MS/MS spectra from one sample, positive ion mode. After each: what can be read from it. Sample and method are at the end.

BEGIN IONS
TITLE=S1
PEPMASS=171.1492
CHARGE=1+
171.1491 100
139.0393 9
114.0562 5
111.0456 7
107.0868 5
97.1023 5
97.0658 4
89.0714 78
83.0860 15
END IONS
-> Likely formula C9H18N2O ([M+H]+, ion C9H19N2O+). It comes off at 17 s.
Chance of each structure for C9H18N2O [M+H]+: 3-Cyclohexyl-1,1-dimethylurea, CN(C)C(=O)NC1CCCCC1 (25%) | 1-Cyclohexyl-3-ethylurea, CCNC(=O)NC1CCCCC1 (5%) | other (70%)
Annotated peaks: 171.1491 = precursor | 97.1023 = C7H13+ (loss of C2H6N2O) | 97.0658 = C6H9O+ (loss of C3H10N2) | 89.0714 = C3H9N2O+ (loss of C6H10) | 83.0860 = C6H11+ (loss of C3H8N2O)

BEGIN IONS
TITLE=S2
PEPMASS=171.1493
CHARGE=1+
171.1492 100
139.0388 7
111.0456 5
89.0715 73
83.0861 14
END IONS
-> Likely formula C9H18N2O ([M+H]+, ion C9H19N2O+). It comes off at 22 s.
Chance of each structure for C9H18N2O [M+H]+: 3-Cyclohexyl-1,1-dimethylurea, CN(C)C(=O)NC1CCCCC1 (25%) | 1-Cyclohexyl-3-ethylurea, CCNC(=O)NC1CCCCC1 (5%) | other (70%)
Annotated peaks: 171.1492 = precursor | 89.0715 = C3H9N2O+ (loss of C6H10) | 83.0861 = C6H11+ (loss of C3H8N2O)

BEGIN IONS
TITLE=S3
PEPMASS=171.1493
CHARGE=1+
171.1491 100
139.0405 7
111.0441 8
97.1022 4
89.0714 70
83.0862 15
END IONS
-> Likely formula C9H18N2O ([M+H]+, ion C9H19N2O+). It comes off at 27 s.
Chance of each structure for C9H18N2O [M+H]+: 3-Cyclohexyl-1,1-dimethylurea, CN(C)C(=O)NC1CCCCC1 (25%) | 1-Cyclohexyl-3-ethylurea, CCNC(=O)NC1CCCCC1 (5%) | other (70%)
Annotated peaks: 171.1491 = precursor | 97.1022 = C7H13+ (loss of C2H6N2O) | 89.0714 = C3H9N2O+ (loss of C6H10) | 83.0862 = C6H11+ (loss of C3H8N2O)

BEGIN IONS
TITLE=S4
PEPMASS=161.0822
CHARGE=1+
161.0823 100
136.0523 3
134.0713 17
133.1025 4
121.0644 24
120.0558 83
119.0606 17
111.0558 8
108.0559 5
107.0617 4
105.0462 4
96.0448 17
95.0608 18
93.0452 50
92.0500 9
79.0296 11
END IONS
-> The ion is C8H9N4+. It comes off at 28 s.
Annotated peaks: 161.0823 = precursor | 134.0713 = C7H8N3+ (loss of HCN) | 121.0644 = C6H7N3+• | 120.0558 = C6H6N3+ (loss of C2H3N) | 119.0606 = C7H7N2+ (loss of CH2N2) | 108.0559 = C5H6N3+ (loss of C3H3N) | 95.0608 = C5H7N2+ (loss of C3H2N2) | 93.0452 = C5H5N2+ (loss of C3H4N2) | 92.0500 = C6H6N+ (loss of C2H3N3) | 79.0296 = C4H3N2+ (loss of C4H6N2)

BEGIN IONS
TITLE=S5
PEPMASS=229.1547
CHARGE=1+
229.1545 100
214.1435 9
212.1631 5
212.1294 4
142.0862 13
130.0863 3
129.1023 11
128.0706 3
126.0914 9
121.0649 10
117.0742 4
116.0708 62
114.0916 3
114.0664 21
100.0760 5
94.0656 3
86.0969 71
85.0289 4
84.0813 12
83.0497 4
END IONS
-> Likely formula C11H20N2O3 ([M+H]+, ion C11H21N2O3+). It comes off at 31 s.
Chance of each structure for C11H20N2O3 [M+H]+: Leucylproline, CC(C)CC(N)C(=O)N1CCCC1C(=O)O (7%) | H-Ile-Pro-OH, CCC(C)C(N)C(=O)N1CCCC1C(=O)O (3%) | other (90%)
Annotated peaks: 229.1545 = precursor | 212.1294 = C11H18NO3+ (loss of NH3) | 142.0862 = C7H12NO2+ (loss of C4H9NO) | 130.0863 = C6H12NO2+ (loss of C5H9NO) | 129.1023 = C6H13N2O+ (loss of C5H8O2) | 128.0706 = C6H10NO2+ (loss of C5H11NO) | 126.0914 = C7H12NO+ (loss of C4H9NO2) | 121.0649 = C8H9O+ (loss of C3H12N2O2) | 116.0708 = C5H10NO2+ (loss of C6H11NO) | 114.0916 = C6H12NO+ (loss of C5H9NO2) | 100.0760 = C5H10NO+ (loss of C6H11NO2) | 94.0656 = C6H8N+ (loss of C5H13NO3) | 86.0969 = C5H12N+ (loss of C6H9NO3) | 85.0289 = C4H5O2+ (loss of C7H16N2O) | 84.0813 = C5H10N+ (loss of C6H11NO3) | 83.0497 = C5H7O+ (loss of C6H14N2O2)

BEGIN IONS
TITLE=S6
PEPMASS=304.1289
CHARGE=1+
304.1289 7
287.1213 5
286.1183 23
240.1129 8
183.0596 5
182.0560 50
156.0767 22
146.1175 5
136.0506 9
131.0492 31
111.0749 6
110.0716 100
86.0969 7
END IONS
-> Likely formula C15H17N3O4 ([M+H]+, ion C15H18N3O4+). Likely class: Carboxylic acids and derivatives. It comes off at 33 s.
Chance of each structure for C15H17N3O4 [M+H]+: O=C(CC(O)c1ccccc1)NC(Cc1cnc[nH]1)C(=O)O (in silico) (15%) | other (85%)
Annotated peaks: 304.1289 = precursor | 286.1183 = C15H16N3O3+ (loss of H2O) | 240.1129 = C14H14N3O+ (loss of CH2O2 + H2O) | 182.0560 = C7H8N3O3+ (loss of C8H10O) | 156.0767 = C6H10N3O2+ (loss of C9H8O2) | 136.0506 = C6H6N3O+ (loss of C9H12O3) | 131.0492 = C9H7O+ (loss of C6H11N3O3) | 110.0716 = C5H8N3+ (loss of C10H10O4) | 86.0969 = C5H12N+

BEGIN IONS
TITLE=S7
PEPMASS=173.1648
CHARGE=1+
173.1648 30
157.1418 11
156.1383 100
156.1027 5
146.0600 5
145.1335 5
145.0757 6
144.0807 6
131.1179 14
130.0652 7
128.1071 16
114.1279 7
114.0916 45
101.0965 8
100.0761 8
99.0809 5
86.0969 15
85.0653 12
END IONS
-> Likely formula C9H20N2O ([M+H]+, ion C9H21N2O+). Likely class: Carboximidic acids and derivatives. It comes off at 34 s.
Annotated peaks: 173.1648 = precursor | 156.1383 = C9H18NO+ (loss of NH3) | 145.1335 = C7H17N2O+ (loss of C2H4) | 131.1179 = C6H15N2O+ (loss of C3H6) | 128.1071 = C7H14NO+ (loss of C2H7N) | 114.1279 = C7H16N+ (loss of C2H5NO) | 114.0916 = C6H12NO+ (loss of C3H9N) | 101.0965 = C6H13O+ (loss of C3H8N2) | 100.0761 = C5H10NO+ (loss of C4H11N) | 99.0809 = C6H11O+ (loss of C3H10N2) | 86.0969 = C5H12N+ (loss of C4H9NO) | 85.0653 = C5H9O+ (loss of C4H12N2)

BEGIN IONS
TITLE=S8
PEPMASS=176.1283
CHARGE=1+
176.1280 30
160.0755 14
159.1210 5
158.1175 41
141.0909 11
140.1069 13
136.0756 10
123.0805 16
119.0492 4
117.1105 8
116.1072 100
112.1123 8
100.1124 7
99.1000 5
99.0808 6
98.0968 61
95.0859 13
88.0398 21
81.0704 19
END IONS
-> Likely formula C8H17NO3 ([M+H]+, ion C8H18NO3+). Likely class: Carboxylic acids and derivatives. It comes off at 34 s.
Chance of each structure for C8H17NO3 [M+H]+: CCCCC(O)C(N)CC(=O)O (in silico) (5%) | Statine, CC(C)CC(N)C(O)CC(=O)O (5%) | other (90%)
Annotated peaks: 176.1280 = precursor | 158.1175 = C8H16NO2+ (loss of H2O) | 141.0909 = C8H13O2+ (loss of H2O + NH3) | 140.1069 = C8H14NO+ (loss of 2 H2O) | 123.0805 = C8H11O+ (loss of 2 H2O + NH3) | 116.1072 = C6H14NO+ (loss of C2H4O2) | 112.1123 = C7H14N+ (loss of CH2O2 + H2O) | 100.1124 = C6H14N+ (loss of C2H4O3) | 99.0808 = C6H11O+ (loss of C2H7NO2) | 98.0968 = C6H12N+ (loss of C2H6O3) | 95.0859 = C7H11+ (loss of CH7NO3) | 88.0398 = C3H6NO2+ (loss of C5H12O) | 81.0704 = C6H9+ (loss of C2H9NO3)

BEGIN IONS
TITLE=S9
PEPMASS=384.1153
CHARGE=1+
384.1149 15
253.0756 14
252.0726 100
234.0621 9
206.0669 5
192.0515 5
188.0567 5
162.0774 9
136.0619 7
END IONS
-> Neutral formula C14H17N5O8 ([M+H]+); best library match S-N6-succinyladenosine, SMILES O=C(O)CC(Nc1ncnc2c1ncn2C1OC(CO)C(O)C1O)C(=O)O. It comes off at 38 s.
Annotated peaks: 384.1149 = precursor | 252.0726 = C9H10N5O4+ (piece *n1cnc2c(NC(CC(=O)O)C(=O)O)ncnc21) | 188.0567 = C8H6N5O+ (loss of C6H12O7) | 162.0774 = C7H8N5+ | 136.0619 = C5H6N5+ protonated adenine

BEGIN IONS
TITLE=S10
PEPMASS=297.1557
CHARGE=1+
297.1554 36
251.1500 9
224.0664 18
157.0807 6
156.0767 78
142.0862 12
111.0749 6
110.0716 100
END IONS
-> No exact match. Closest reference: C4:0 N-Acyl Histidine, CCCC(=O)NC(Cc1c[nH]cn1)C(=O)O ([M+H]+ 226.1186), shifted by +71.0371 (+C3H5NO). 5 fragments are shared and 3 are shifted. Ion C13H21N4O4+, neutral C13H20N4O4. The scaffold is a hypothesis. It comes off at 40 s.
Annotated peaks: 297.1554 = precursor | 251.1500 = C12H19N4O2+ (loss of CH2O2) | 156.0767 = C6H10N3O2+ (loss of C7H11NO2) | 142.0862 = C7H12NO2+ (loss of C6H9N3O2) | 110.0716 = C5H8N3+ (loss of C8H13NO4)

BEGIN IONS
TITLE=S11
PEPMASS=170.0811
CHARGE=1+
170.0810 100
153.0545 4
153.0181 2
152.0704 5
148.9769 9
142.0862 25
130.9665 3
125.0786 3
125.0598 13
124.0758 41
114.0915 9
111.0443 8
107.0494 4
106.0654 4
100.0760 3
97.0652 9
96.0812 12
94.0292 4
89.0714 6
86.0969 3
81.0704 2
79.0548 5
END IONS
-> The ion is C8H12NO3+. It comes off at 41 s.
Annotated peaks: 170.0810 = precursor | 153.0545 = C8H9O3+ (loss of NH3) | 152.0704 = C8H10NO2+ (loss of H2O) | 142.0862 = C7H12NO2+ (loss of CO) | 125.0598 = C7H9O2+ (loss of CH3NO) | 124.0758 = C7H10NO+ (loss of CH2O2) | 114.0915 = C6H12NO+ (loss of C2O2) | 111.0443 = C6H7O2+ (loss of C2H5NO) | 107.0494 = C7H7O+ (loss of CH5NO2) | 106.0654 = C7H8N+ (loss of CH2O2 + H2O) | 100.0760 = C5H10NO+ (loss of C3H2O2) | 97.0652 = C6H9O+ (loss of C2H3NO2) | 96.0812 = C6H10N+ (loss of C2H2O3) | 94.0292 = C5H4NO+ (loss of C3H8O2) | 86.0969 = C5H12N+ (loss of C3O3) | 81.0704 = C6H9+ (loss of C2H3NO3) | 79.0548 = C6H7+ (loss of C2H5NO3)

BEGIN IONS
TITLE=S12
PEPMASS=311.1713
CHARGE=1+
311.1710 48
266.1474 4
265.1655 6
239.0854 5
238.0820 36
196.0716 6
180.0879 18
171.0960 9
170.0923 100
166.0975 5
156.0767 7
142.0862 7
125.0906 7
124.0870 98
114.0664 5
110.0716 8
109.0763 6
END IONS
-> Likely formula C14H22N4O4 ([M+H]+, ion C14H23N4O4+). Likely class: Carboxylic acids and derivatives. It comes off at 42 s.
Annotated peaks: 311.1710 = precursor | 265.1655 = C13H21N4O2+ (loss of CH2O2) | 238.0820 = C10H12N3O4+ (loss of C4H11N) | 196.0716 = C8H10N3O3+ (loss of C6H13NO) | 170.0923 = C7H12N3O2+ (loss of C7H11NO2) | 166.0975 = C8H12N3O+ (loss of C6H11NO3) | 156.0767 = C6H10N3O2+ (loss of C8H13NO2) | 142.0862 = C7H12NO2+ (loss of C7H11N3O2) | 124.0870 = C6H10N3+ (loss of C8H13NO4) | 114.0664 = C4H8N3O+ (loss of C10H15NO3) | 110.0716 = C5H8N3+ | 109.0763 = C6H9N2+

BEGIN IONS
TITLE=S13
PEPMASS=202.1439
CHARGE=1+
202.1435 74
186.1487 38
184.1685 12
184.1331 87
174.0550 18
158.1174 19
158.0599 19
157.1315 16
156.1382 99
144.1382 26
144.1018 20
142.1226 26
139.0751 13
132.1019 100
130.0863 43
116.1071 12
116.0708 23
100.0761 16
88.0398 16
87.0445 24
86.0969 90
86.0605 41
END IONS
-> Likely formula C10H19NO3 ([M+H]+, ion C10H20NO3+). Likely class: Carboxylic acids and derivatives. It comes off at 42 s.
Chance of each structure for C10H19NO3 [M+H]+: C4:0 N-Acyl Leucine, CCCC(=O)NC(CC(C)C)C(=O)O (8%) | N-butyryl-isoleucine, CCCC(=O)NC(C(=O)O)C(C)CC (3%) | other (89%)
Annotated peaks: 202.1435 = precursor | 184.1331 = C10H18NO2+ (loss of H2O) | 158.1174 = C8H16NO2+ (loss of C2H4O) | 156.1382 = C9H18NO+ (loss of CH2O2) | 144.1382 = C8H18NO+ (loss of C2H2O2) | 144.1018 = C7H14NO2+ (loss of C3H6O) | 142.1226 = C8H16NO+ (loss of C2H4O2) | 139.0751 = C8H11O2+ (loss of C2H9NO) | 132.1019 = C6H14NO2+ (loss of C4H6O) | 130.0863 = C6H12NO2+ (loss of C4H8O) | 116.1071 = C6H14NO+ (loss of C4H6O2) | 116.0708 = C5H10NO2+ (loss of C5H10O) | 100.0761 = C5H10NO+ (loss of C5H10O2) | 88.0398 = C3H6NO2+ (loss of C7H14O) | 87.0445 = C4H7O2+ (loss of C6H13NO) | 86.0969 = C5H12N+ (loss of C5H8O3) | 86.0605 = C4H8NO+ (loss of C6H12O2)

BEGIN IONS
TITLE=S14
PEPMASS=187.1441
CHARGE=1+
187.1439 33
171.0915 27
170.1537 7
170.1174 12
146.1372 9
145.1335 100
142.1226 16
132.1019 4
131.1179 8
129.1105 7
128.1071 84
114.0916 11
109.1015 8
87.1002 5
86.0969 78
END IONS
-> The ion is C9H19N2O2+. Likely class: Carboxylic acids and derivatives. It comes off at 42 s.
Annotated peaks: 187.1439 = precursor | 170.1174 = C9H16NO2+ (loss of NH3) | 145.1335 = C7H17N2O+ (loss of C2H2O) | 142.1226 = C8H16NO+ (loss of CH3NO) | 132.1019 = C6H14NO2+ (loss of C3H5N) | 131.1179 = C6H15N2O+ (loss of C3H4O) | 128.1071 = C7H14NO+ (loss of C2H5NO) | 114.0916 = C6H12NO+ (loss of C3H7NO) | 109.1015 = C8H13+ (loss of CH6N2O2) | 86.0969 = C5H12N+ (loss of C4H7NO2)

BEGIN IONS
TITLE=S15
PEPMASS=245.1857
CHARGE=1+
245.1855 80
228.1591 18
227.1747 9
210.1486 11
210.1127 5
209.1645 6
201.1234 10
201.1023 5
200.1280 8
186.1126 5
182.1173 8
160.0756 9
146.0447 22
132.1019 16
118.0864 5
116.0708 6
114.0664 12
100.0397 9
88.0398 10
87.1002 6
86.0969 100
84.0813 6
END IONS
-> Likely formula C12H24N2O3 ([M+H]+, ion C12H25N2O3+). It comes off at 43 s.
Annotated peaks: 245.1855 = precursor | 228.1591 = C12H22NO3+ (loss of NH3) | 210.1486 = C12H20NO2+ (loss of H2O + NH3) | 209.1645 = C12H21N2O+ (loss of 2 H2O) | 201.1234 = C9H17N2O3+ (loss of C3H8) | 200.1280 = C10H18NO3+ (loss of C2H7N) | 186.1126 = C9H16NO3+ (loss of C3H9N) | 182.1173 = C10H16NO2+ (loss of C2H9NO) | 132.1019 = C6H14NO2+ (loss of C6H11NO) | 118.0864 = C5H12NO2+ (loss of C7H13NO) | 116.0708 = C5H10NO2+ (loss of C7H15NO) | 100.0397 = C4H6NO2+ (loss of C8H19NO) | 88.0398 = C3H6NO2+ (loss of C9H19NO) | 86.0969 = C5H12N+ (loss of C7H13NO3) | 84.0813 = C5H10N+ (loss of C7H15NO3)

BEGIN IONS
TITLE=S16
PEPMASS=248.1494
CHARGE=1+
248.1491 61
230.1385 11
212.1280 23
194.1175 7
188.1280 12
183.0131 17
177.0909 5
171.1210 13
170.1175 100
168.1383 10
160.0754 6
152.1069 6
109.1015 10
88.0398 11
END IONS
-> Likely formula C11H21NO5 ([M+H]+, ion C11H22NO5+). Likely class: Carboxylic acids and derivatives. It comes off at 45 s.
Annotated peaks: 248.1491 = precursor | 230.1385 = C11H20NO4+ (loss of H2O) | 212.1280 = C11H18NO3+ (loss of 2 H2O) | 194.1175 = C11H16NO2+ (loss of 3 H2O) | 188.1280 = C9H18NO3+ (loss of C2H4O2) | 177.0909 = C11H13O2+ (loss of H9NO3) | 170.1175 = C9H16NO2+ (loss of C2H6O3) | 168.1383 = C10H18NO+ (loss of CH4O4) | 160.0754 = C10H10NO+ (loss of CH12O4) | 152.1069 = C9H14NO+ (loss of C2H8O4) | 109.1015 = C8H13+ (loss of C3H9NO5) | 88.0398 = C3H6NO2+ (loss of C8H16O3)

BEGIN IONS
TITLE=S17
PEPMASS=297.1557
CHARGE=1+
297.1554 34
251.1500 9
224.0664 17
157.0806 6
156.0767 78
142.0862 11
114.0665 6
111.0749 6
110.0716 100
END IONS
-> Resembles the [M+H]+ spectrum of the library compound (CCCCC(=O)NC(Cc1c[nH]cn1)C(=O)O, m/z 240.1343); the precursor differs by +C2H3NO. (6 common, 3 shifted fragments) Likely C13H20N4O4, observed as [M+H]+. Treat the relationship as a lead only. It comes off at 45 s.
Annotated peaks: 297.1554 = precursor | 251.1500 = C12H19N4O2+ (loss of CH2O2) | 156.0767 = C6H10N3O2+ (loss of C7H11NO2) | 142.0862 = C7H12NO2+ (loss of C6H9N3O2) | 110.0716 = C5H8N3+ (loss of C8H13NO4)

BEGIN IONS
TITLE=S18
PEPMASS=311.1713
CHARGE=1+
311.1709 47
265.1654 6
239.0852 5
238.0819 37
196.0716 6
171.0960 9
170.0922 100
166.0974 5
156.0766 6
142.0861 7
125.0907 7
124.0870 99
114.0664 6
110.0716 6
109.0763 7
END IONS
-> Likely formula C14H22N4O4 ([M+H]+, ion C14H23N4O4+). Likely class: Carboxylic acids and derivatives. It comes off at 47 s.
Annotated peaks: 311.1709 = precursor | 265.1654 = C13H21N4O2+ (loss of CH2O2) | 238.0819 = C10H12N3O4+ (loss of C4H11N) | 196.0716 = C8H10N3O3+ (loss of C6H13NO) | 170.0922 = C7H12N3O2+ (loss of C7H11NO2) | 166.0974 = C8H12N3O+ (loss of C6H11NO3) | 156.0766 = C6H10N3O2+ (loss of C8H13NO2) | 142.0861 = C7H12NO2+ (loss of C7H11N3O2) | 124.0870 = C6H10N3+ (loss of C8H13NO4) | 114.0664 = C4H8N3O+ (loss of C10H15NO3) | 110.0716 = C5H8N3+ | 109.0763 = C6H9N2+

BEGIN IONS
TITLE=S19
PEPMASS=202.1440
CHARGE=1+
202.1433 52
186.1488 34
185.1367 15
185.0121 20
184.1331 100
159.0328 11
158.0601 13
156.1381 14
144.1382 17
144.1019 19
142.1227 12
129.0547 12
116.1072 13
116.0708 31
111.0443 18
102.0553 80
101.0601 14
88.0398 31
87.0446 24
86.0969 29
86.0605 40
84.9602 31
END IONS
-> Likely formula C10H19NO3 ([M+H]+, ion C10H20NO3+). It comes off at 47 s.
Chance of each structure for C10H19NO3 [M+H]+: CC(=O)CC(C)NC(C(=O)O)C(C)C (16%) | other (84%)
Annotated peaks: 202.1433 = precursor | 184.1331 = C10H18NO2+ (loss of H2O) | 156.1381 = C9H18NO+ (loss of CH2O2) | 144.1382 = C8H18NO+ (loss of C2H2O2) | 144.1019 = C7H14NO2+ (loss of C3H6O) | 142.1227 = C8H16NO+ (loss of C2H4O2) | 129.0547 = C6H9O3+ (loss of C4H11N) | 116.1072 = C6H14NO+ (loss of C4H6O2) | 116.0708 = C5H10NO2+ (loss of C5H10O) | 111.0443 = C6H7O2+ (loss of C4H13NO) | 102.0553 = C4H8NO2+ (loss of C6H12O) | 101.0601 = C5H9O2+ (loss of C5H11NO) | 88.0398 = C3H6NO2+ (loss of C7H14O) | 87.0446 = C4H7O2+ (loss of C6H13NO) | 86.0969 = C5H12N+ (loss of C5H8O3) | 86.0605 = C4H8NO+ (loss of C6H12O2)

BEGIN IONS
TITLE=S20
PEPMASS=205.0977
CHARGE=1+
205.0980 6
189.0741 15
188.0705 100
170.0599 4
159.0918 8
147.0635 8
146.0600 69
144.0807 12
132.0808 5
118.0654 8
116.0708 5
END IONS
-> Formula C11H12N2O2, ion [M+H]+. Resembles Tryptophan (NC(Cc1c[nH]c2ccccc12)C(=O)O) but not peak for peak; possibly an isomer. The isomer O=C(O)CNCc1c[nH]c2ccccc12 fits about as well. It comes off at 48 s.
Annotated peaks: 205.0980 = precursor | 188.0705 = C11H10NO2+ (loss of NH3) | 170.0599 = C11H8NO+ (loss of H2O + NH3) | 159.0918 = C10H11N2+ (loss of CH2O2) | 146.0600 = C9H8NO+ (loss of C2H5NO) | 144.0807 = C10H10N+ (loss of CH3NO2) | 132.0808 = C9H10N+ (loss of C2H3NO2) | 118.0654 = C8H8N+ (loss of C3H5NO2)

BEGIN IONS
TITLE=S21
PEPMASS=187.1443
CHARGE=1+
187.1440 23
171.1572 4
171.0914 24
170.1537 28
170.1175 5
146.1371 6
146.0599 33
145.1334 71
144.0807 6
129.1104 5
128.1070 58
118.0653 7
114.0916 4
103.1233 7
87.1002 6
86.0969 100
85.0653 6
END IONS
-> [M+H]+ of C9H18N2O2: N-(5-acetamidopentyl)acetamide, CC(=O)NCCCCCNC(C)=O. Likely class: Carboxylic acids and derivatives. It comes off at 48 s.
Chance of each structure for C9H18N2O2 [M+H]+: N-(5-acetamidopentyl)acetamide, CC(=O)NCCCCCNC(C)=O (94%) | other (6%)
Annotated peaks: 187.1440 = precursor | 170.1175 = C9H16NO2+ (loss of NH3) | 145.1334 = C7H17N2O+ (loss of C2H2O) | 128.1070 = C7H14NO+ (piece *CCCCCNC(C)=O) | 114.0916 = C6H12NO+ (piece *CCCCNC(C)=O) | 103.1233 = C5H15N2+ (loss of C4H4O2) | 86.0969 = C5H12N+ (loss of C4H7NO2) | 85.0653 = C5H9O+ (loss of C4H10N2O)

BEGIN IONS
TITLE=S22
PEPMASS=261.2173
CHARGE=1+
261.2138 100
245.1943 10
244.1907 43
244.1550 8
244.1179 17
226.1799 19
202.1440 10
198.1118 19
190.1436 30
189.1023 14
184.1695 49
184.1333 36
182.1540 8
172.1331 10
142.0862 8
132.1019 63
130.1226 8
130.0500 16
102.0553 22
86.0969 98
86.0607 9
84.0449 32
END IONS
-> No confident match or formula. It comes off at 49 s.

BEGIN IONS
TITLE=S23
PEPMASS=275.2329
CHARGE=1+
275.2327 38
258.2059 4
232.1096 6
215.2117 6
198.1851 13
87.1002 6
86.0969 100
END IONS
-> Likely formula C14H30N2O3 ([M+H]+, ion C14H31N2O3+). It comes off at 50 s.
Annotated peaks: 275.2327 = precursor | 258.2059 = C14H28NO3+ (loss of NH3) | 215.2117 = C12H27N2O+ (loss of C2H4O2) | 198.1851 = C12H24NO+ (loss of C2H7NO2) | 86.0969 = C5H12N+ (loss of C9H19NO3)

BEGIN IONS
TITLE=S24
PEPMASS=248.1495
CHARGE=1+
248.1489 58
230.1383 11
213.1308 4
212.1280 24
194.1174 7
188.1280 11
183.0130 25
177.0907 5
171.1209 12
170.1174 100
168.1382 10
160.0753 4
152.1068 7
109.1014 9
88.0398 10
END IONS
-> Likely formula C11H21NO5 ([M+H]+, ion C11H22NO5+). Likely class: Carboxylic acids and derivatives. It comes off at 51 s.
Annotated peaks: 248.1489 = precursor | 230.1383 = C11H20NO4+ (loss of H2O) | 212.1280 = C11H18NO3+ (loss of 2 H2O) | 194.1174 = C11H16NO2+ (loss of 3 H2O) | 188.1280 = C9H18NO3+ (loss of C2H4O2) | 177.0907 = C11H13O2+ (loss of H9NO3) | 170.1174 = C9H16NO2+ (loss of C2H6O3) | 168.1382 = C10H18NO+ (loss of CH4O4) | 160.0753 = C10H10NO+ (loss of CH12O4) | 152.1068 = C9H14NO+ (loss of C2H8O4) | 109.1014 = C8H13+ (loss of C3H9NO5) | 88.0398 = C3H6NO2+ (loss of C8H16O3)

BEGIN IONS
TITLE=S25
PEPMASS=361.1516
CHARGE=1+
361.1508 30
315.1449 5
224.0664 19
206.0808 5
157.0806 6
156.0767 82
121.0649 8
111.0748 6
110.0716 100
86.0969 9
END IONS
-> Level 3: related to the [M+H]+ ion of a known compound, O=C(Cc1ccccc1)NC(Cc1cnc[nH]1)C(=O)O, with +C3H5NO2 (+87.0320 Da). (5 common, 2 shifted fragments) Formula C17H20N4O5, [M+H]+. The link is tentative. It comes off at 51 s.
Annotated peaks: 361.1508 = precursor | 315.1449 = C16H19N4O3+ (loss of CH2O2) | 156.0767 = C6H10N3O2+ | 110.0716 = C5H8N3+

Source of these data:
Source given for the study: Homo sapiens
MS platform: Q Exactive
Study design: Soil collected beneath the left hip of two human corpses in a forensic decomposition study was sampled at multiple time points after placement. The design follows soil metabolite changes over days of decomposition, including before and after rupture.
Preparation in this study: Soil swab extracts analysed by LC-MS/MS on a Q Exactive; injection blanks and an extraction blank included.
Setting: pine forest
Time: 14 days since placement
Health: post rupture
Material: soil beneath corpse left hip
Treatment: corpse decomposition
Title: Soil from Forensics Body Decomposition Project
